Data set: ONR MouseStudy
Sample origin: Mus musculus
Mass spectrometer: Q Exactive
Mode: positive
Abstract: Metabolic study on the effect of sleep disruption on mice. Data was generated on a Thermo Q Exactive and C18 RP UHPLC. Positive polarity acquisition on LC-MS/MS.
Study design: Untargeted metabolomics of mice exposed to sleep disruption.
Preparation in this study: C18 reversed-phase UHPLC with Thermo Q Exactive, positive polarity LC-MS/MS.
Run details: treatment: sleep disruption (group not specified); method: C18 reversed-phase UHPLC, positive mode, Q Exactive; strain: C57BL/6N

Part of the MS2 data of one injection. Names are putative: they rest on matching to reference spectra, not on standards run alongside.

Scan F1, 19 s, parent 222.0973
strong (>30%): 186.076 [C8H12NO4+ (loss of 2 H2O)] 144.065 [C6H10NO3+ (loss of C2H6O3)] 138.055 [C7H8NO2+ (loss of CH8O4)] 126.055 [C6H8NO2+ (loss of C2H8O4)]
medium (5-30%): 204.087 [C8H14NO5+ (loss of H2O)] 168.066 [C8H10NO3+ (loss of 3 H2O)] 158.081 98.060 [C5H8NO+] 96.044 [C5H6NO+] 84.044 [C4H6NO+]
ID: Level 2: N-acetylglucosamine | C8H15NO6 | [M+H]+ | CC(O)=NC1C(O)OC(CO)C(O)C1O Alternative with the same formula: N-Acetyl-D-Mannosamine (CC(=O)NC(C=O)C(O)C(O)C(O)CO).

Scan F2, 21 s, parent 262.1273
strong (>30%): 262.128 [C11H20NO6+ (precursor)] 244.117 [C11H18NO5+ (loss of H2O)] 129.102 86.096 [C5H12N+] 84.081 [C5H10N+] 72.081 [C4H10N+]
medium (5-30%): 216.123 [C10H18NO4+ (loss of CH2O2)] 130.086 [C6H12NO2+] 85.084 85.028 [C4H5O2+]
ID: Composition C11H20NO6+; not identified further. (p = 0.99).
Candidates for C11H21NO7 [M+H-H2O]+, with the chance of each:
  0.17 CC(C)C(N)C(=O)OCC(=O)C(O)C(O)C(O)CO
  0.06 CC(C)C(NCC(=O)C(O)C(O)C(O)CO)C(=O)O
  0.03 CC(C)C(N)C(=O)OCC1(O)OC(CO)C(O)C1O
  0.74 none of these

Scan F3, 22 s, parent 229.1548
strong (>30%): 229.155 [C11H21N2O3+ (precursor)] 100.076 [C5H10NO+]
medium (5-30%): 211.107 183.112 [C9H15N2O2+ (loss of C2H6O)] 142.086 [C7H12NO2+ (loss of C4H9NO)] 114.066 98.060 [C5H8NO+] 84.081 [C5H10N+] 72.081 [C4H10N+] 70.065 [C4H8N+]
ID: Composition C11H21N2O3+; not identified further. (p = 0.92)

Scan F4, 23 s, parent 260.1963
strong (>30%): 86.096 [C5H12N+] 84.081 [C5H10N+]
medium (5-30%): 260.196 [C12H26N3O3+ (precursor)] 243.170 [C12H23N2O3+ (loss of NH3)] 148.060 147.113 [C6H15N2O2+] 147.076 [C5H11N2O3+] 130.086 [C6H12NO2+] 130.050 [C5H8NO3+] 129.102 [C6H13N2O+]
ID: Likely formula C12H25N3O3 ([M+H]+, ion C12H26N3O3+). (p = 0.99).
Candidates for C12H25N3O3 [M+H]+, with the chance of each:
  0.17 isoleucyl-lysine, CCC(C)C(N)C(=O)NC(CCCCN)C(=O)O
  0.10 leucyllysine, CC(C)CC(N)C(=O)NC(CCCCN)C(=O)O
  0.04 H-Lys-Leu-OH, CC(C)CC(NC(=O)C(N)CCCCN)C(=O)O
  0.04 Lysyl-Isoleucine, CCC(C)C(NC(=O)C(N)CCCCN)C(=O)O
  0.65 none of these

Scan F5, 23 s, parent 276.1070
strong (>30%): 138.055 [C7H8NO2+]
medium (5-30%): 258.133 230.138 186.076 [C8H12NO4+ (loss of C3H6O3)] 168.065 [C8H10NO3+] 144.065 [C6H10NO3+] 129.102 126.055 [C6H8NO2+] 86.096 [C5H12N+] 84.044 [C4H6NO+]
ID: Composition C11H18NO7+; not identified further. (p = 0.99).
Candidates, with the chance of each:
  0.18 CC(O)=NC1C2OCC(O2)C(O)C1OC(C)C(=O)O as [M+H]+
  0.16 N-Acetylmuramic Acid, CC(=O)NC1C(O)OC(CO)C(O)C1OC(C)C(=O)O as [M+H-H2O]+
  0.66 none of these

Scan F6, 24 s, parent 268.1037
strong (>30%): 152.057 [C5H6N5O+] 137.046 [C5H5N4O+] 136.062 [C5H6N5+]
medium (5-30%): 110.071 [C5H8N3+]
weak (<5%): 268.102 [C10H14N5O4+ (precursor)] 153.041 150.055 [C8H8NO2+] 132.102 86.097 84.081 [C5H10N+]
ID: Likely formula C10H13N5O4 ([M+H]+, ion C10H14N5O4+). (p = 0.99).
Candidates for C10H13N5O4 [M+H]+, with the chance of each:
  0.14 2'-Deoxyguanosine, N=c1nc(O)c2ncn(C3CC(O)C(CO)O3)c2[nH]1
  0.86 none of these

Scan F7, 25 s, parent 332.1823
strong (>30%): 171.149 [C9H19N2O+] 84.081 [C5H10N+] 72.081 [C4H10N+]
medium (5-30%): 199.144 [C10H19N2O2+] 147.076 [C5H11N2O3+] 132.102 [C6H14NO2+] 130.050 [C5H8NO3+] 129.102 [C6H13N2O+] 116.071 [C5H10NO2+] 86.097 [C5H12N+]
ID: Likely formula C14H25N3O6 ([M+H]+, ion C14H26N3O6+). (p = 0.99).
Candidates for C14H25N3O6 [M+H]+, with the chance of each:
  0.16 Val-Val-Asp, CC(C)C(N)C(=O)NC(C(=O)NC(CC(=O)O)C(=O)O)C(C)C
  0.84 none of these

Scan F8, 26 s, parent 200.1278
strong (>30%): 200.127 [C10H18NO3+ (precursor)] 175.119 173.128 86.097 [C5H12N+] 84.081 [C5H10N+] 70.065 [C4H8N+]
medium (5-30%): 181.097 163.086 98.096 [C6H12N+] 72.081 [C4H10N+]
ID: Composition C10H18NO3+; not identified further. (p = 0.99)

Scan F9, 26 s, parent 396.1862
strong (>30%): 246.133 [C11H20NO5+] 200.128 [C10H18NO3+]
medium (5-30%): 378.176 [C16H28NO9+ (loss of H2O)] 247.137 228.123 [C11H18NO4+] 218.139 [C10H20NO4+] 86.096 [C5H12N+] 84.081 [C5H10N+] 73.029 [C3H5O2+] 70.065 [C4H8N+]
ID: Best ion formula, uncertain: C16H30NO10+. (p = 0.76)

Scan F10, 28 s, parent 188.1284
strong (>30%): 142.123 [C8H16NO+ (loss of CH2O2)] 86.097 [C5H12N+]
medium (5-30%): 188.128 [C9H18NO3+ (precursor)] 143.126 142.086 [C7H12NO2+ (loss of C2H6O)] 98.060 [C5H8NO+ (loss of C4H10O2)] 86.060 [C4H8NO+] 84.081 [C5H10N+] 84.045 [C4H6NO+] 72.081 [C4H10N+]
ID: Likely formula C9H17NO3 ([M+H]+, ion C9H18NO3+). (p = 0.96).
Candidates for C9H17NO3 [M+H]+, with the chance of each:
  0.05 4-methyl-2-(propanoylamino)pentanoic acid, CCC(=O)NC(CC(C)C)C(=O)O
  0.05 4-methyl-2-(2-oxopropylamino)pentanoic acid, CC(=O)CNC(CC(C)C)C(=O)O
  0.04 3-methyl-2-(propanoylamino)pentanoic acid, CCC(=O)NC(C(=O)O)C(C)CC (in silico)
  0.86 none of these

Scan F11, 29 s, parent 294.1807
strong (>30%): 276.144 84.081 [C5H10N+]
medium (5-30%): 294.181 [C15H24N3O3+ (precursor)] 258.133 230.139 129.102 [C6H13N2O+] 120.081 [C8H10N+] 86.097 [C5H12N+] 72.081 [C4H10N+] 70.065 [C4H8N+]
ID: Likely formula C15H23N3O3 ([M+H]+, ion C15H24N3O3+). (p = 0.95).
Candidates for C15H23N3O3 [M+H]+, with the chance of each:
  0.47 Lysylphenylalanine, NCCCCC(N)C(=O)NC(Cc1ccccc1)C(=O)O
  0.11 phenylalanyllysine, NCCCCC(NC(=O)C(N)Cc1ccccc1)C(=O)O
  0.42 none of these

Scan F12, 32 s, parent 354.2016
strong (>30%): 354.203 [C17H28N3O5+ (precursor)] 291.170 [C16H23N2O3+ (loss of CH5NO2)]
medium (5-30%): 309.180 [C16H25N2O4+ (loss of CH3NO)] 292.173 189.123 [C8H17N2O3+] 182.081 [C9H12NO3+] 166.086 [C9H12NO2+] 143.118 [C7H15N2O+] 120.081 [C8H10N+] 84.081 [C5H10N+]
ID: C17H28N3O5+ fits the precursor and fragments; [M+H]+ of C17H27N3O5. Structure not assigned.

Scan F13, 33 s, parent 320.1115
strong (>30%): 320.110 [C14H19NNaO6+ (precursor)] 230.079 [C11H13NNaO3+ (loss of C3H6O3)] 173.128 86.097 [C5H12N+]
medium (5-30%): 201.123 188.068 [C9H11NNaO2+] 171.050 84.081 [C5H10N+] 72.081 [C4H10N+] 70.065 [C4H8N+]
ID: Likely formula C14H19NO6 ([M+Na]+, ion C14H19NNaO6+). Likely class: Carboxylic acids and derivatives. (p = 0.94).
Candidates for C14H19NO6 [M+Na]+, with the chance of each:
  0.15 O=C(O)C(Cc1ccccc1)NCC(=O)C(O)C(O)CO
  0.05 O=CC(NC(Cc1ccccc1)C(=O)O)C(O)C(O)CO (in silico)
  0.80 none of these

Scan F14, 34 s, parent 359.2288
strong (>30%): 185.165 [C10H21N2O+] 147.076 [C5H11N2O3+] 86.096 [C5H12N+] 72.081 [C4H10N+]
medium (5-30%): 213.160 [C11H21N2O2+] 171.149 [C9H19N2O+] 140.068 130.050 [C5H8NO3+] 129.102 [C6H13N2O+] 84.081 [C5H10N+]
ID: Likely formula C16H30N4O5 ([M+H]+, ion C16H31N4O5+). (p = 0.96)

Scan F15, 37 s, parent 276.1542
strong (>30%): 145.061 [C5H9N2O3+] 132.102 [C6H14NO2+] 117.066 [C4H9N2O2+] 99.055 [C4H7N2O+] 86.096 [C5H12N+]
medium (5-30%): 259.144 219.134 [C9H19N2O4+ (loss of C2H3NO)] 84.081 [C5H10N+] 69.045 [C3H5N2+] 60.045 [C2H6NO+]
ID: Likely formula C11H21N3O5 ([M+H]+, ion C11H22N3O5+). (p = 1.00).
Candidates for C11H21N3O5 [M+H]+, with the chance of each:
  0.41 Gly-Ser-Leu, CC(C)CC(NC(=O)C(CO)NC(=O)CN)C(=O)O
  0.06 Gly-Ser-Ile, CCC(C)C(NC(=O)C(CO)NC(=O)CN)C(=O)O
  0.53 none of these

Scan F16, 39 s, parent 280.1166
strong (>30%): 234.112 [C13H16NO3+ (loss of CH2O2)] 136.076 [C8H10NO+] 120.081 [C8H10N+] 116.071 [C5H10NO2+] 72.081 [C4H10N+]
medium (5-30%): 280.116 [C14H18NO5+ (precursor)] 262.107 [C14H16NO4+ (loss of H2O)] 132.066 [C5H10NO3+] 131.058 70.065 [C4H8N+]
ID: Composition C14H18NO5+; not identified further. Likely class: Carboxylic acids and derivatives. (p = 1.00)

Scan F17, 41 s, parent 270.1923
strong (>30%): 270.192 [C12H24N5O2+ (precursor)] 211.144 [C11H19N2O2+ (loss of CH5N3)]
medium (5-30%): 253.166 [C12H21N4O2+ (loss of NH3)] 224.128 [C10H16N4O2+•] 212.147 183.149 [C10H19N2O+ (loss of C2H5N3O)] 140.071 [C7H10NO2+] 86.096 [C5H12N+] 84.081 [C5H10N+] 70.065 [C4H8N+]
ID: Likely formula C12H23N5O2 ([M+H]+, ion C12H24N5O2+). (p = 0.88).
Candidates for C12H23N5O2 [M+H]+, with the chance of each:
  0.45 cyclo(L-Leu-Arg), CC(C)CC1NC(=O)C(CCCNC(=N)N)NC1=O
  0.04 CCC(C)C1NC(=O)C(CCCNC(=N)N)NC1=O (in silico)
  0.51 none of these

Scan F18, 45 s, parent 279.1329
strong (>30%): 279.133 [C14H19N2O4+ (precursor)] 132.066 [C5H10NO3+] 120.081 [C8H10N+] 116.071 [C5H10NO2+] 86.097 [C5H12N+] 70.065 [C4H8N+]
medium (5-30%): 234.113 [C13H16NO3+ (loss of CH3NO)] 204.044 136.076 [C8H10NO+] 84.081 [C5H10N+]
ID: Likely formula C14H18N2O4 ([M+H]+, ion C14H19N2O4+). Likely class: Carboxylic acids and derivatives. (p = 0.96).
Candidates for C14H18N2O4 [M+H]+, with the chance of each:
  0.39 NC(Cc1ccccc1)C(=O)N1CC(O)CC1C(=O)O
  0.61 none of these

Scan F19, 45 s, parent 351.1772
strong (>30%): 267.134 [C13H19N2O4+ (loss of CH8O4)] 231.133 [C10H19N2O4+] 189.123 [C8H17N2O3+] 185.128 [C9H17N2O2+] 143.118 [C7H15N2O+] 132.102 [C6H14NO2+] 120.081 [C8H10N+] 86.097 [C5H12N+] 84.081 [C5H10N+] 70.065 [C4H8N+]
ID: Likely formula C14H26N2O8 ([M+H]+, ion C14H27N2O8+). (p = 0.97)

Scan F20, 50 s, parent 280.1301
strong (>30%): 246.075 221.092 [C11H13N2O3+ (loss of C2H5NO)] 200.070 [C12H10NO2+ (loss of CH8N2O2)] 177.103 [C10H13N2O+] 175.087 [C10H11N2O+] 120.081 [C8H10N+] 87.055 [C3H7N2O+]
medium (5-30%): 166.086 [C9H12NO2+] 86.097 [C5H12N+] 84.081 [C5H10N+]
ID: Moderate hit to asparaginyl-phenylalanine, NC(=O)CC(N)C(=O)NC(Cc1ccccc1)C(=O)O; C13H17N3O4 as [M+H]+. The formula is firmer than the structure.

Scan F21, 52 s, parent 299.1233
strong (>30%): 264.086 [C13H14NO5+ (loss of H2O + NH3)] 246.077 [C13H12NO4+ (loss of 2 H2O + NH3)] 239.103 [C11H15N2O4+ (loss of C2H4O2)] 222.076 [C11H12NO4+ (loss of C2H7NO2)] 221.092 [C11H13N2O3+ (loss of C2H6O3)] 194.081 [C10H12NO3+] 178.086 [C10H12NO2+] 116.071 [C5H10NO2+]
medium (5-30%): 86.097 [C5H12N+] 70.065 [C4H8N+]
ID: Best ion formula, uncertain: C13H19N2O6+. (p = 0.74).
Candidates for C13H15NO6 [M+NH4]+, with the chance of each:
  0.16 O=C(O)CCc1cc(O)c2n(c1=O)C(C(=O)O)CCC2
  0.84 none of these

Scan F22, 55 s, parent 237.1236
strong (>30%): 192.065 166.086 [C9H12NO2+ (loss of C3H5NO)] 120.081 [C8H10N+]
medium (5-30%): 220.133 192.102 167.090 149.060 [C9H9O2+ (loss of C3H8N2O)] 137.107 101.060 72.081
ID: C12H16N2O3, [M+H]+: Ala-phe or an isomer (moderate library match). CC(N)C(=O)NC(Cc1ccccc1)C(=O)O

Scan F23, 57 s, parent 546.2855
strong (>30%): 247.104 [C8H15N4O5+] 230.077 214.119 [C9H16N3O3+] 201.123 [C9H17N2O3+] 173.128 [C8H17N2O2+] 86.097 [C5H12N+] 72.081 [C4H10N+]
medium (5-30%): 213.051 212.067 133.061 [C4H9N2O3+]
ID: Likely formula C22H39N7O9 ([M+H]+, ion C22H40N7O9+). Likely class: Carboxylic acids and derivatives. (p = 0.92)

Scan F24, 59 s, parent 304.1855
strong (>30%): 173.092 [C7H13N2O3+] 145.097 [C6H13N2O2+] 100.076 [C5H10NO+] 86.097 [C5H12N+] 74.060 [C3H8NO+]
medium (5-30%): 277.026 132.102 [C6H14NO2+] 116.070 [C5H10NO2+] 84.081 [C5H10N+] 72.081 [C4H10N+]
ID: Likely formula C13H25N3O5 ([M+H]+, ion C13H26N3O5+). (p = 0.97).
Candidates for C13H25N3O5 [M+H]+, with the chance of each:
  0.09 Thr-Ala-Ile, CCC(C)C(NC(=O)C(C)NC(=O)C(N)C(C)O)C(=O)O
  0.05 Thr-Ala-Leu, CC(C)CC(NC(=O)C(C)NC(=O)C(N)C(C)O)C(=O)O
  0.03 Ala-Thr-Ile, CCC(C)C(NC(=O)C(NC(=O)C(C)N)C(C)O)C(=O)O
  0.83 none of these

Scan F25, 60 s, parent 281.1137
strong (>30%): 166.086 [C9H12NO2+] 120.081 [C8H10N+]
medium (5-30%): 246.075 [C13H12NO4+ (loss of H2O + NH3)] 235.108 [C12H15N2O3+ (loss of CH2O2)] 221.093 [C11H13N2O3+ (loss of C2H4O2)] 200.070 [C12H10NO2+ (loss of CH7NO3)] 175.087 [C10H11N2O+] 88.039 [C3H6NO2+] 86.097 84.081
ID: C13H16N2O5, [M+H]+: Asp-Phe or an isomer (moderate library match). NC(CC(=O)O)C(=O)NC(Cc1ccccc1)C(=O)O

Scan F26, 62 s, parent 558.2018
strong (>30%): 162.076 [C6H12NO4+] 120.065 [C4H10NO3+] 91.039 [C3H7O3+]
medium (5-30%): 163.078 163.061 [C6H11O5+] 144.065 [C6H10NO3+] 116.071 [C5H10NO2+] 102.055 [C4H8NO2+] 84.081 [C5H10N+] 74.060 [C3H8NO+]
ID: Level 4: C21H36NO16+.

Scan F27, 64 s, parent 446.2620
strong (>30%): 232.129 [C9H18N3O4+] 215.139 [C10H19N2O3+] 187.144 [C9H19N2O2+] 133.061 [C4H9N2O3+] 86.097 [C5H12N+] 72.081 [C4H10N+]
medium (5-30%): 216.143 101.071 [C4H9N2O+] 84.081 [C5H10N+] 70.065 [C4H8N+]
ID: Likely formula C19H35N5O7 ([M+H]+, ion C19H36N5O7+). (p = 0.93).
Candidates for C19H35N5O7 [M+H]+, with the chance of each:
  0.08 CC(C)CC(N)C(=O)NC(C(=O)NC(C(=O)NC(CC(N)=O)C(=O)O)C(C)C)C(C)O (in silico)
  0.03 CCC(C)C(N)C(=O)NC(C(=O)NC(C(=O)NC(CC(N)=O)C(=O)O)C(C)C)C(C)O (in silico)
  0.89 none of these

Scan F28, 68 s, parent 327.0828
strong (>30%): 213.123 180.029 [C8H6NO4+] 152.034 [C7H6NO3+] 151.050 [C7H7N2O2+] 80.050 [C5H6N+] 70.065 [C4H8N+]
medium (5-30%): 237.087 [C11H13N2O4+ (loss of C2H2O4)] 129.102 86.097 84.081 [C5H10N+]
ID: Likely formula C13H14N2O8 ([M+H]+, ion C13H15N2O8+). Likely class: Carboxylic acids and derivatives. (p = 0.97)

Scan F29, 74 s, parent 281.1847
strong (>30%): 281.185 [C15H25N2O3+ (precursor)] 120.081 [C8H10N+] 86.097 [C5H12N+] 72.081 [C4H10N+]
medium (5-30%): 264.160 [C15H22NO3+ (loss of NH3)] 239.023 166.087 [C9H12NO2+] 137.060 [C8H9O2+] 129.102 [C6H13N2O+] 84.081 [C5H10N+]
ID: Likely formula C15H24N2O3 ([M+H]+, ion C15H25N2O3+). (p = 0.94).
Candidates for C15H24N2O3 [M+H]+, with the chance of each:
  0.19 COc1cc(CCC(=O)NCCCCCN)ccc1O (in silico)
  0.81 none of these

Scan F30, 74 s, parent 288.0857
strong (>30%): 140.034 [C6H6NO3+] 131.049 [C9H7O+] 103.054 [C8H7+]
medium (5-30%): 288.085 [C15H14NO5+ (precursor)] 149.060 [C9H9O2+] 107.049 [C7H7O+] 90.977 86.097 84.081 72.081
ID: Likely formula C15H13NO5 ([M+H]+, ion C15H14NO5+). (p = 0.98).
Candidates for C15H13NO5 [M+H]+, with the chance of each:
  0.17 O=C(OC(Cc1ccccc1)C(=O)O)c1cccnc1O (in silico)
  0.10 O=C(O)c1ccc(=O)n(C(Cc2ccccc2)C(=O)O)c1
  0.73 none of these

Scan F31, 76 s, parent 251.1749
strong (>30%): 251.175 [C14H23N2O2+ (precursor)] 104.107 [C5H14NO+] 86.097 [C5H12N+]
medium (5-30%): 130.086 [C6H12NO2+] 129.102 [C6H13N2O+] 123.092 [C7H11N2+] 84.081 [C5H10N+] 72.081 [C4H10N+] 70.065 [C4H8N+] 56.965
ID: Composition C14H23N2O2+; not identified further. (p = 1.00).
Candidates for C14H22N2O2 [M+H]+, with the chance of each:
  0.06 NCCCCCNC(=O)CCc1ccccc1O (in silico)
  0.05 NCCCCCNC(=O)CCc1ccc(O)cc1 (in silico)
  0.89 none of these

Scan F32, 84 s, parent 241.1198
strong (>30%): 197.128 [C10H17N2O2+ (loss of CO2)] 134.096 [C9H12N+] 84.081 [C5H10N+]
medium (5-30%): 198.132 135.100 130.086 [C6H12NO2+]
weak (<5%): 192.078 181.086 [C10H13O3+ (loss of CH4N2O)] 151.123 129.102
ID: Likely formula C11H16N2O4 ([M+H]+, ion C11H17N2O4+). (p = 0.91).
Candidates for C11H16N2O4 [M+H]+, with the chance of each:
  0.12 NC(CCCCn1cccc1C(=O)O)C(=O)O (in silico)
  0.88 none of these

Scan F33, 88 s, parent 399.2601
strong (>30%): 187.108 [C8H15N2O3+] 86.097 [C5H12N+] 70.065 [C4H8N+]
medium (5-30%): 188.111 185.164 [C10H21N2O+] 129.102 [C6H13N2O+] 116.071 [C5H10NO2+] 110.071 [C5H8N3+] 84.081 [C5H10N+] 72.081 [C4H10N+]
ID: Likely formula C19H34N4O5 ([M+H]+, ion C19H35N4O5+). Likely class: Polypeptides. (p = 0.97).
Candidates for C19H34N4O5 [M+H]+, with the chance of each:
  0.06 CC(C)CC(N)C(=O)NC(C(=O)N1CCCC1C(=O)NC(C)C(=O)O)C(C)C (in silico)
  0.04 CCC(C)C(N)C(=O)NC(C(=O)N1CCCC1C(=O)NC(C)C(=O)O)C(C)C (in silico)
  0.04 CCC(C)C(NC(=O)C(N)C(C)C)C(=O)N1CCCC1C(=O)NC(C)C(=O)O (in silico)
  0.86 none of these

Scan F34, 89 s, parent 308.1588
strong (>30%): 308.158 [C13H23N3NaO4+ (precursor)] 249.123 [C13H17N2O3+ (loss of H6NNaO)] 166.087 [C9H12NO2+] 120.081 [C8H10N+] 116.071 [C5H10NO2+] 115.086 [C5H11N2O+] 86.097 [C5H12N+] 84.081 [C5H10N+] 72.081 [C4H10N+] 70.065 [C4H8N+]
ID: Likely formula C13H23N3O4 ([M+Na]+, ion C13H23N3NaO4+). (p = 0.91)

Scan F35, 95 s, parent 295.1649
strong (>30%): 295.165 [C15H23N2O4+ (precursor)]
medium (5-30%): 195.113 [C10H15N2O2+] 130.086 [C6H12NO2+] 101.060 [C5H9O2+] 86.096 [C5H12N+] 84.081 [C5H10N+] 55.055 [C4H7+]
weak (<5%): 196.116 120.081 [C8H10N+] 70.065 [C4H8N+]
ID: Composition C15H23N2O4+; not identified further. (p = 1.00)

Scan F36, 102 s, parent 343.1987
strong (>30%): 116.071 [C5H10NO2+] 86.097 [C5H12N+] 84.081 [C5H10N+] 72.081 [C4H10N+] 70.065 [C4H8N+]
medium (5-30%): 201.123 [C9H17N2O3+] 133.086 [C6H13O3+] 132.066 [C5H10NO3+] 129.102 [C6H13N2O+] 89.060 [C4H9O2+]
ID: Likely formula C15H26N4O5 ([M+H]+, ion C15H27N4O5+). (p = 0.93).
Candidates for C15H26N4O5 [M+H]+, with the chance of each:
  0.48 Leu-Asn-Pro, CC(C)CC(N)C(=O)NC(CC(N)=O)C(=O)N1CCCC1C(=O)O
  0.03 Ile-Asn-Pro, CCC(C)C(N)C(=O)NC(CC(N)=O)C(=O)N1CCCC1C(=O)O
  0.49 none of these

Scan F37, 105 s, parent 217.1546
strong (>30%): 146.117 [C7H16NO2+ (loss of C3H5NO)] 86.096 [C5H12N+]
medium (5-30%): 157.133 [C8H17N2O+ (loss of C2H4O2)] 147.121 72.081 [C4H10N+]
weak (<5%): 217.155 [C10H21N2O3+ (precursor)] 200.164 194.943 84.960 84.081
ID: Likely formula C10H20N2O3 ([M+H]+, ion C10H21N2O3+). (p = 0.98)

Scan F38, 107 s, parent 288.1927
strong (>30%): 129.102 [C6H13N2O+] 72.081 [C4H10N+]
medium (5-30%): 157.097 143.118 [C7H15N2O+] 132.102 [C6H14NO2+] 130.106 86.097 [C5H12N+]
weak (<5%): 229.098 84.081 [C5H10N+] 70.065 [C4H8N+]
ID: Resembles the [M+H]+ spectrum of ValylIsoleucine (CCC(C)C(NC(=O)C(N)C(C)C)C(=O)O, m/z 231.1703); the precursor differs by +C2H3NO. Ion C13H26N3O4+, neutral C13H25N3O4. The link is tentative.
